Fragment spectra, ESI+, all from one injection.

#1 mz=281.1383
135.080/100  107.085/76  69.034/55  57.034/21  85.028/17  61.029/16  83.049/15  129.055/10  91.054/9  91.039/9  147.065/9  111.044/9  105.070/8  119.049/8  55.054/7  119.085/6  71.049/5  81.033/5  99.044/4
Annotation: Ion formula C15H21O5+; adduct and structure open. Estimated probability 1.00. Retention time: 6.5 min.
Peak assignments: m/z 147.065 C6H11O4+ | m/z 135.080 C9H11O+ | m/z 129.055 C6H9O3+ | m/z 119.085 C9H11+ | m/z 119.049 C8H7O+ | m/z 111.044 C6H7O2+ | m/z 107.085 C8H11+ | m/z 105.070 C8H9+ | m/z 99.044 C5H7O2+ | m/z 91.054 C7H7+ | m/z 91.039 C3H7O3+ | m/z 85.028 C4H5O2+ | m/z 83.049 C5H7O+ | m/z 81.033 C5H5O+ | m/z 71.049 C4H7O+ | m/z 69.034 C4H5O+ | m/z 61.029 C2H5O2+ | m/z 57.034 C3H5O+ | m/z 55.054 C4H7+
Structure candidates for C15H22O6 [M+H-H2O]+, most likely first: Cc1ccc(C2OC(CO)C(O)C(C(O)CO)O2)cc1C, p=0.27 | Cc1ccc(C2OCC(O)C(C(O)C(O)CO)O2)cc1C, p=0.09 | Cc1ccc(C2OCC(O)C(C(O)C(O)CO)O2)c(C)c1, p=0.07 | something else, p=0.57

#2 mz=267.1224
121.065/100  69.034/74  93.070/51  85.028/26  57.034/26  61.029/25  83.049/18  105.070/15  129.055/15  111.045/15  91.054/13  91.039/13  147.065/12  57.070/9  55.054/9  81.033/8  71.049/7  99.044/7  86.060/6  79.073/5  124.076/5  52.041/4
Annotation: Ion formula C14H19O5+; adduct and structure open. Estimated probability 1.00. Retention time: 6.6 min.
Peak assignments: m/z 147.065 C6H11O4+ | m/z 129.055 C6H9O3+ | m/z 121.065 C8H9O+ | m/z 111.045 C6H7O2+ | m/z 105.070 C8H9+ | m/z 99.044 C5H7O2+ | m/z 93.070 C7H9+ | m/z 91.054 C7H7+ | m/z 91.039 C3H7O3+ | m/z 85.028 C4H5O2+ | m/z 83.049 C5H7O+ | m/z 81.033 C5H5O+ | m/z 71.049 C4H7O+ | m/z 69.034 C4H5O+ | m/z 61.029 C2H5O2+ | m/z 57.070 C4H9+ | m/z 57.034 C3H5O+ | m/z 55.054 C4H7+
Structure candidates for C14H20O6 [M+H-H2O]+, most likely first: Cc1ccc(C2OC(CO)C(O)C(C(O)CO)O2)cc1, p=0.06 | Cc1ccc(C2OCC(O)C(C(O)C(O)CO)O2)cc1, p=0.06 | something else, p=0.88

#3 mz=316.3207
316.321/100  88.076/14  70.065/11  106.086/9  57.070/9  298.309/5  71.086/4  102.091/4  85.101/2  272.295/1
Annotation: Ion formula C19H42NO2+; adduct and structure open. Estimated probability 1.00. Retention time: 6.6 min.
Peak assignments: m/z 316.321 precursor | m/z 298.309 C19H40NO+ | m/z 272.295 C17H38NO+ | m/z 85.101 C6H13+ | m/z 71.086 C5H11+ | m/z 57.070 C4H9+

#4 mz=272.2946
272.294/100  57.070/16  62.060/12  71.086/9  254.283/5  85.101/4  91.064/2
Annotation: Ion C17H38NO+, likely [M+H]+ of C17H37NO; structure open. Estimated probability 0.98. Retention time: 6.6 min.
Peak assignments: m/z 272.294 precursor | m/z 254.283 C17H36N+ | m/z 85.101 C6H13+ | m/z 71.086 C5H11+ | m/z 62.060 C2H8NO+ | m/z 57.070 C4H9+
Structure candidates for C17H37NO [M+H]+, most likely first: CCCCCCCCCCCCCC(C)NCCO (in silico), p=0.12 | 2-pentadecoxyethanamine, CCCCCCCCCCCCCCCOCCN, p=0.10 | something else, p=0.78

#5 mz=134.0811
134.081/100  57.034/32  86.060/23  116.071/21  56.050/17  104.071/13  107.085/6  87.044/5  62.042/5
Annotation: Ion C5H12NO3+, likely [M+H]+ of C5H11NO3; structure open. Estimated probability 0.93. Retention time: 6.6 min.
Peak assignments: m/z 134.081 precursor | m/z 116.071 C5H10NO2+ | m/z 104.071 C4H10NO2+ | m/z 87.044 C4H7O2+ | m/z 86.060 C4H8NO+ | m/z 57.034 C3H5O+ | m/z 56.050 C3H6N+
Structure candidates for C5H11NO3 [M+H]+, most likely first: [4-(hydroxymethyl)-1,3-oxazolidin-4-yl]methanol, OCC1(CO)COCN1, p=0.30 | 6-amino-1,3-dioxepan-5-ol, NC1COCOCC1O, p=0.05 | something else, p=0.65

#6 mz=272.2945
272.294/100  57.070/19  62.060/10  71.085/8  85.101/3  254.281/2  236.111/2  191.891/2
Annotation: Ion C17H38NO+, likely [M+H]+ of C17H37NO; structure open. Estimated probability 0.99. Retention time: 6.5 min.
Peak assignments: m/z 272.294 precursor | m/z 85.101 C6H13+ | m/z 71.085 C5H11+ | m/z 62.060 C2H8NO+ | m/z 57.070 C4H9+
Structure candidates for C17H37NO [M+H]+, most likely first: CCCCCCCCCCCCCC(C)NCCO (in silico), p=0.12 | 2-pentadecoxyethanamine, CCCCCCCCCCCCCCCOCCN, p=0.10 | something else, p=0.78

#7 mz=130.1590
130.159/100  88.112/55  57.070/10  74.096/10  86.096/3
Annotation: Ion formula C8H20N+; adduct and structure open. Likely class: Organonitrogen compounds. Estimated probability 1.00. Retention time: 6.6 min.
Peak assignments: m/z 130.159 precursor | m/z 88.112 C5H14N+ | m/z 86.096 C5H12N+ | m/z 74.096 C4H12N+ | m/z 57.070 C4H9+

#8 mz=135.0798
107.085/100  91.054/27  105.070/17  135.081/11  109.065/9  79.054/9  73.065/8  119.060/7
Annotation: Ion formula C9H11O+; adduct and structure open. Likely class: Benzene and substituted derivatives. Estimated probability 1.00. Retention time: 6.6 min.
Peak assignments: m/z 135.081 precursor | m/z 109.065 C7H9O+ | m/z 107.085 C8H11+ | m/z 105.070 C8H9+ | m/z 91.054 C7H7+ | m/z 79.054 C6H7+

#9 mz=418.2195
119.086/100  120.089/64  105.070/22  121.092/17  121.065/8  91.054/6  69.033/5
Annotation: Ion C22H29N5NaO2+; neutral C22H29N5O2, RDBE 11; structure open. Retention time: 6.6 min.
Peak assignments: m/z 121.065 C8H9O+ | m/z 119.086 C9H11+ | m/z 105.070 C8H9+ | m/z 91.054 C7H7+ | m/z 69.033 C4H5O+

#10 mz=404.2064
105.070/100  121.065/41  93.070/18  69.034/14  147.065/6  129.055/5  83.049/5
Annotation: Ion C22H30NO6+, likely [M+NH4]+ of C22H26O6; structure open. Estimated probability 0.98. Retention time: 6.6 min.
Peak assignments: m/z 147.065 C6H11O4+ | m/z 129.055 C6H9O3+ | m/z 121.065 C8H9O+ | m/z 105.070 C8H9+ | m/z 93.070 C7H9+ | m/z 83.049 C5H7O+ | m/z 69.034 C4H5O+
Structure candidates for C22H26O6 [M+NH4]+, most likely first: Cc1ccc(C2OC3COC(c4ccc(C)cc4)OC3C(C(O)CO)O2)cc1, p=0.47 | Cc1ccc(C2OCC(C(O)C(O)C3COC(c4ccc(C)cc4)O3)O2)cc1, p=0.09 | Cc1ccccc1C1OC2COC(c3ccccc3C)OC2C(C(O)CO)O1, p=0.04 | Cc1ccc(C2OCC(C3OC(c4ccc(C)cc4)OC3C(O)CO)O2)cc1, p=0.03 | something else, p=0.37

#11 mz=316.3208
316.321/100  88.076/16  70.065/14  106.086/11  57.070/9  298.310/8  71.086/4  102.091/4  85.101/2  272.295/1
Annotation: Ion formula C19H42NO2+; adduct and structure open. Estimated probability 1.00. Retention time: 6.6 min.
Peak assignments: m/z 316.321 precursor | m/z 298.310 C19H40NO+ | m/z 272.295 C17H38NO+ | m/z 85.101 C6H13+ | m/z 71.086 C5H11+ | m/z 57.070 C4H9+

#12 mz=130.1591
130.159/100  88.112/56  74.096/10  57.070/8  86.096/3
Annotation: Ion formula C8H20N+; adduct and structure open. May be an in-source fragment. Estimated probability 1.00. Retention time: 6.5 min.
Peak assignments: m/z 130.159 precursor | m/z 88.112 C5H14N+ | m/z 86.096 C5H12N+ | m/z 74.096 C4H12N+ | m/z 57.070 C4H9+

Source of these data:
Organism or sample type: Mus musculus
Acquired on: Q Exactive
Sample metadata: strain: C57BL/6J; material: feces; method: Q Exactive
Dataset: Hyperglycemic Gut Antibiotic Resilience
Repository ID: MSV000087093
